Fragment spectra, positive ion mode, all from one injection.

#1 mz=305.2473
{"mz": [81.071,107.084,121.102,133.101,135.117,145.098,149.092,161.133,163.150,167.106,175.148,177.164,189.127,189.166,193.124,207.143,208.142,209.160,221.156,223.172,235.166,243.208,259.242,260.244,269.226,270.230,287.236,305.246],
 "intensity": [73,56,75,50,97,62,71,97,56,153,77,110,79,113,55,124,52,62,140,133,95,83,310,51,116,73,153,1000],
 "label": ["C6H9+","C8H11+","C9H13+","C10H13+","C10H15+","","","C12H17+","","C10H15O2+","C13H19+","C13H21+","C13H17O+","C14H21+","C12H17O2+","","","","C14H21O2+","","","C18H27+","C19H31+","","C20H29+","","C20H31O+","C20H33O2+ precursor"]}
Call: The ion is C20H33O2+. RT = 438 s

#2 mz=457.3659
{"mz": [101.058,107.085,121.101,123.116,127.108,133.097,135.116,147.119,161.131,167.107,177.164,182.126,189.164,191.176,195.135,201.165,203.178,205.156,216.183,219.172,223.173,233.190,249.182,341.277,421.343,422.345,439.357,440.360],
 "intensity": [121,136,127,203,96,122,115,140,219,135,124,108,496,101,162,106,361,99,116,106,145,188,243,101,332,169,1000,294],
 "label": ["C5H9O2+","C8H11+","C9H13+","C9H15+","","","C10H15+","","C12H17+","C10H15O2+","C13H21+","","C14H21+","","C12H19O2+","C15H21+","C15H23+","","","C15H23O+","","C16H25O+","C16H25O2+","","C30H45O+","","C30H47O2+",""]}
Call: The ion is C30H49O3+. RT = 436 s.
Structure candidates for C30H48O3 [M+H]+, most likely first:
  Oleanolic Acid (Caryophyllin), CC1(C)CC(C(=O)O)C2CCC3(C)C(=CCC4C5(C)CCC(O)C(C)(C)C5CCC43C)C2C1, p=0.05
  C=C(C)C1CCC2(C)C(CCC3C4C5OCC4(CCC5(C)C)CCC32C)C1(C)CCC(=O)O, p=0.04
  CC1(C)CCC23CCC4(C)C(CCC5C6(C)CCC(=O)OC(C)(C)C6CCC54C)C2C1OC3, p=0.03
  not listed, p=0.88

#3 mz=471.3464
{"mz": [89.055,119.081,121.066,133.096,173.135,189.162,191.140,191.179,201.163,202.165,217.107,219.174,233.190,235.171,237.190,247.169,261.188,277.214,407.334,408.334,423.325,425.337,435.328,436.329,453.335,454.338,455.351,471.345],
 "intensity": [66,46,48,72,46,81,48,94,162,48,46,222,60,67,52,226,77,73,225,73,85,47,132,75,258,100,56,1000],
 "label": ["","","C8H9O+","","","C14H21+","","C14H23+","C15H21+","","","C15H23O+","C16H25O+","C15H23O2+","","C16H23O2+","","C18H29O2+","C29H43O+","","C29H43O2+","C29H45O2+","C30H43O2+","","C30H45O3+","","","C30H47O4+ precursor"]}
Call: The ion is C30H47O4+. RT = 366 s

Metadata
Organism: Homo sapiens
Acquired on: maXis
Preparation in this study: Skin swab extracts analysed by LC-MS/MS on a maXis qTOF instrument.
Material: skin swab extract
Study: skin swabs
